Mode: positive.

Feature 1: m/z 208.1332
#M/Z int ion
208.133 100 precursor
203.086 1
203.081 1
202.078 11
191.126 1
190.159 1
190.123 9 C12H16NO+ loss of H2O
190.086 2
185.987 1
185.012 1
184.969 11
180.102 1 C10H14NO2+ loss of C2H4
180.066 1
176.107 2 C11H14NO+ loss of CH4O
176.070 1
174.985 1
167.977 1
166.086 1 C9H12NO2+ loss of C3H6
162.128 16 C11H16N+ loss of CH2O2
162.091 1 C10H12NO+ loss of C2H6O
162.055 1
157.993 1
150.091 1
149.096 1
148.112 1 C10H14N+ loss of C2H4O2
148.076 1 C9H10NO+ loss of C3H8O
137.096 1
136.112 2 C9H14N+ loss of C3H4O2
136.076 1 C8H10NO+ loss of C4H8O
134.096 1 C9H12N+ loss of C3H6O2
121.089 1
106.065 1 C7H8N+
94.065 5 C6H8N+
69.070 1
55.054 1 C4H7+
ID: The ion is C12H18NO2+. Confidence 1.00. RT = 2.8 min

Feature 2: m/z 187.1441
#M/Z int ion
187.144 100 precursor
181.951 1
170.118 16 C9H16NO2+ loss of NH3
169.134 13 C9H17N2O+ loss of H2O
163.940 2
159.081 1
156.138 1
152.107 4 C9H14NO+ loss of H2O + NH3
152.079 1
151.075 1
145.101 1
128.951 1
127.075 1
124.112 10 C8H14N+ loss of CH5NO2
124.084 1
123.080 1
119.975 1
119.950 1
114.971 1
109.065 1 C7H9O+ loss of C2H10N2O
107.085 2 C8H11+ loss of CH8N2O2
95.086 1
88.022 1
83.086 1 C6H11+
83.049 1 C5H7O+
82.065 1 C5H8N+
81.070 1 C6H9+
79.054 2 C6H7+
70.065 1
67.054 1
55.934 1
46.065 1 C2H8N+
ID: C9H19N2O2+; most likely C9H18N2O2 as [M+H]+. No structure assigned. Confidence 0.78. RT = 2.6 min

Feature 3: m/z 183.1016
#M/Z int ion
183.102 76 precursor
165.091 57 C10H13O2+ loss of H2O
159.969 7
155.107 32 C9H15O2+ loss of CO
154.990 2
147.080 14 C10H11O+ loss of 2 H2O
141.959 9
141.091 12 C8H13O2+ loss of C2H2O
137.096 38
131.974 8
127.075 20 C7H11O2+ loss of C3H4O
125.060 57 C7H9O2+ loss of C3H6O
123.080 55
119.085 12 C9H11+ loss of CH2O2 + H2O
113.964 28
113.060 3
109.101 12 C8H13+ loss of C2H2O3
109.065 5 C7H9O+ loss of C3H6O2
105.070 3
101.060 5 C5H9O2+ loss of C5H6O
99.044 100 C5H7O2+ loss of C5H8O
97.969 3
97.065 15 C6H9O+ loss of C4H6O2
95.085 26 C7H11+ loss of C3H4O3
95.049 4
93.070 14 C7H9+ loss of C3H6O3
85.065 2
83.049 3
81.070 11 C6H9+
71.049 11 C4H7O+
69.034 2
67.054 2
55.054 3
43.018 7 C2H3O+
ID: The ion is C10H15O3+. Confidence 1.00. RT = 2.9 min

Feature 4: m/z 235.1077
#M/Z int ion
235.108 47 precursor
229.928 10
224.899 9
218.081 9 C12H12NO3+ loss of NH3
217.195 8
217.122 9
217.097 13 C12H13N2O2+ loss of H2O
217.086 6
202.078 23
193.930 6
193.122 9
189.127 7
189.091 9
185.938 5
184.930 6
177.091 5
175.112 18
175.087 100 C10H11N2O+ loss of C2H4O2
161.096 7 C11H13O+ loss of CH2N2O2
158.060 32 C10H8NO+ loss of C2H7NO2
157.076 7 C10H9N2+ loss of C2H6O3
151.076 6 C9H11O2+ loss of C3H4N2O
147.117 9 C11H15+ loss of CN2O3
147.080 11 C10H11O+ loss of C2H4N2O2
135.080 7 C9H11O+
133.101 7 C10H13+
132.044 9 C8H6NO+
130.065 9 C9H8N+
123.080 9
119.086 11 C9H11+
117.998 8
109.065 7 C7H9O+
107.085 8 C8H11+
100.076 7 C5H10NO+
99.987 7
93.070 6 C7H9+
ID: C12H15N2O3+; most likely C12H14N2O3 as [M+H]+. No structure assigned. Confidence 0.82. RT = 2.8 min

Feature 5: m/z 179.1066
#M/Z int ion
179.107 100 precursor
174.985 5
162.055 4
161.133 7
161.096 29 C11H13O+ loss of H2O
161.060 8
155.997 8
155.974 7
152.107 4
151.112 10 C10H15O+ loss of CO
151.075 12 C9H11O2+ loss of C2H4
137.096 56
137.060 15 C8H9O2+ loss of C3H6
135.117 4 C10H15+ loss of CO2
135.080 6 C9H11O+ loss of C2H4O
133.101 40 C10H13+ loss of CH2O2
133.065 7 C9H9O+ loss of C2H6O
123.117 6
123.080 11
121.101 12
121.065 8 C8H9O+ loss of C3H6O
119.085 17 C9H11+ loss of C2H4O2
111.044 4 C6H7O2+ loss of C5H8
109.101 7 C8H13+ loss of C3H2O2
109.065 10 C7H9O+ loss of C4H6O
107.086 11 C8H11+ loss of C3H4O2
105.070 13 C8H9+ loss of C3H6O2
95.086 16 C7H11+ loss of C4H4O2
95.049 6 C6H7O+ loss of C5H8O
93.070 8 C7H9+ loss of C4H6O2
91.054 6 C7H7+ loss of C4H8O2
81.070 9 C6H9+ loss of C5H6O2
79.054 4 C6H7+
67.054 4 C5H7+
59.049 8 C3H7O+
43.018 15 C2H3O+
ID: The ion is C11H15O2+. Class: Organooxygen compounds. Confidence 1.00. RT = 2.6 min

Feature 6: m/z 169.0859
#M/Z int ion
169.086 31 precursor
151.123 6
151.075 7 C9H11O2+ loss of H2O
141.091 6 C8H13O2+ loss of CO
140.982 3
127.075 12 C7H11O2+ loss of C2H2O
123.117 5
123.080 44
113.060 2
111.080 2
111.044 20 C6H7O2+ loss of C3H6O
109.101 4
109.065 100 C7H9O+ loss of C2H4O2
99.080 4 C6H11O+ loss of C3H2O2
95.085 6 C7H11+ loss of C2H2O3
95.049 3
83.049 2
81.070 33 C6H9+ loss of C3H4O3
79.054 3
71.049 2
69.070 2
69.033 2
67.054 3
43.018 11 C2H3O+
ID: The ion is C9H13O3+. Confidence 1.00. RT = 2.8 min

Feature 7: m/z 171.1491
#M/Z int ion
171.149 100 precursor
153.091 8
153.055 8
143.085 2
142.982 2
135.044 3
125.096 9
125.060 7
113.060 3
111.080 15 C7H11O+ loss of C2H8N2
111.044 16
109.101 3 C8H13+ loss of CH6N2O
109.065 4
107.085 4 C8H11+ loss of CH8N2O
107.049 3
97.101 2 C7H13+ loss of C2H6N2O
97.065 5 C6H9O+ loss of C3H10N2
95.049 4
93.070 6 C7H9+ loss of C2H10N2O
89.071 46 C3H9N2O+ loss of C6H10
88.953 6
85.028 4
83.086 17 C6H11+ loss of C3H8N2O
83.049 3 C5H7O+ loss of C4H12N2
81.070 3 C6H9+ loss of C3H10N2O
79.054 4 C6H7+ loss of C3H12N2O
73.028 2
72.044 29 C3H6NO+ loss of C6H13N
71.049 2 C4H7O+
69.070 6 C5H9+
69.033 3 C4H5O+
67.054 2 C5H7+
57.033 2 C3H5O+
55.054 6 C4H7+
46.065 26 C2H8N+
43.018 6 C2H3O+
ID: C9H19N2O+; most likely C9H18N2O as [M+H]+. No structure assigned. Confidence 0.94. RT = 2.6 min.
Candidates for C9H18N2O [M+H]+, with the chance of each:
3-Cyclohexyl-1,1-dimethylurea, CN(C)C(=O)NC1CCCCC1 (0.38)
something else (0.62)

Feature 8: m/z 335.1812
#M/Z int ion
335.182 28 precursor
318.155 16 C14H24NO7+ loss of NH3
317.171 8 C14H25N2O6+ loss of H2O
300.144 2
290.124 5 C12H20NO7+ loss of C2H7N
272.149 7 C13H22NO5+ loss of CH5NO2
258.134 2
215.139 3
206.139 4
204.087 11 C8H14NO5+
203.081 3
202.078 31
198.112 47 C10H16NO3+
186.076 20 C8H12NO4+
176.071 2
170.118 8 C9H16NO2+
168.066 8 C8H10NO3+
152.107 4
144.066 5 C6H10NO3+
142.050 4
138.055 20 C7H8NO2+
137.096 3
132.102 85 C6H14NO2+
130.050 7 C5H8NO3+
126.055 4
123.081 4
109.101 3
103.039 16 C4H7O3+
95.086 2
86.096 100 C5H12N+
86.060 5 C4H8NO+
84.044 55 C4H6NO+
72.081 14 C4H10N+
57.034 3
ID: The ion is C14H27N2O7+. Class: Carboxylic acids and derivatives. Confidence 0.99. RT = 2.6 min

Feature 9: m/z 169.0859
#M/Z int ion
169.086 28 precursor
161.048 4
151.112 2
151.075 8 C9H11O2+ loss of H2O
143.038 3
141.091 7 C8H13O2+ loss of CO
140.982 3
127.075 8 C7H11O2+ loss of C2H2O
123.117 5
123.080 44
113.060 2
111.080 2
111.044 16 C6H7O2+ loss of C3H6O
109.101 3
109.065 100 C7H9O+ loss of C2H4O2
105.070 3
99.080 2
95.086 8 C7H11+ loss of C2H2O3
95.049 4
93.070 3
81.070 35 C6H9+ loss of C3H4O3
79.054 3
67.054 3
56.965 3
43.018 12 C2H3O+
ID: The ion is C9H13O3+. Confidence 1.00. RT = 2.6 min

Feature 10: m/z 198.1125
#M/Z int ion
198.112 54 precursor
192.948 4
183.071 13
180.110 3
180.102 6 C10H14NO2+ loss of H2O
170.117 54 C9H16NO2+ loss of CO
169.086 16 C9H13O3+ loss of CH3N
166.050 5
156.065 7 C7H10NO3+ loss of C3H6
152.107 71 C9H14NO+ loss of CH2O2
152.071 3
142.050 93 C6H8NO3+ loss of C4H8
138.091 13 C8H12NO+ loss of C2H4O2
138.055 5 C7H8NO2+ loss of C3H8O
134.104 6
130.050 4 C5H8NO3+ loss of C5H8
124.112 6 C8H14N+ loss of C2H2O3
124.075 5 C7H10NO+ loss of C3H6O2
114.055 76 C5H8NO2+ loss of C5H8O
113.060 9 C6H9O2+ loss of C4H7NO
112.076 8 C6H10NO+ loss of C4H6O2
110.096 5 C7H12N+ loss of C3H4O3
110.060 4 C6H8NO+ loss of C4H8O2
96.044 16 C5H6NO+
95.086 4
95.049 4 C6H7O+
87.044 4 C4H7O2+
86.096 9 C5H12N+
86.060 100 C4H8NO+
85.028 7 C4H5O2+
84.044 7 C4H6NO+
72.081 6 C4H10N+
70.065 4
69.070 8 C5H9+
68.049 3
67.054 4
ID: The ion is C10H16NO3+. Confidence 0.99. RT = 2.6 min

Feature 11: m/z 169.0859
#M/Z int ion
169.086 30 precursor
152.107 7
151.123 11
151.112 2
151.075 13 C9H11O2+ loss of H2O
151.039 2
141.091 6 C8H13O2+ loss of CO
140.982 3
127.075 10 C7H11O2+ loss of C2H2O
125.060 2
123.117 8
123.080 52
113.060 3
111.080 2
111.044 16 C6H7O2+ loss of C3H6O
109.101 4
109.065 100 C7H9O+ loss of C2H4O2
107.085 3
105.070 3
99.080 4 C6H11O+ loss of C3H2O2
95.085 11 C7H11+ loss of C2H2O3
95.049 4
85.065 2
81.070 36 C6H9+ loss of C3H4O3
79.054 4
69.033 2
67.054 3
57.034 2
43.018 11 C2H3O+
ID: The ion is C9H13O3+. Confidence 1.00. RT = 2.7 min

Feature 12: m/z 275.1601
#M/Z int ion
275.160 17 precursor
258.134 15 C12H20NO5+ loss of NH3
212.128 7 C11H18NO3+ loss of CH5NO2
198.112 9 C10H16NO3+ loss of C2H7NO2
170.118 2 C9H16NO2+
144.066 29 C6H10NO3+
132.102 67 C6H14NO2+
116.071 5 C5H10NO2+
86.096 100 C5H12N+
84.044 39 C4H6NO+
69.070 3
ID: Level 3: related to the [M+H]+ ion of gamma-Glutamylleucine, CC(C)CC(N=C(O)CCC(N)C(=O)O)C(=O)O, with +CH2 (+14.0157 Da). So [M+H]+ of C12H22N2O5. Suggests one more CH2 (methylated form or homolog). RT = 2.9 min

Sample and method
Source given for the study: environmental samples
Sample metadata: method: laboratory 19; extract: PPL solid-phase extraction; material: algae extract
Dataset: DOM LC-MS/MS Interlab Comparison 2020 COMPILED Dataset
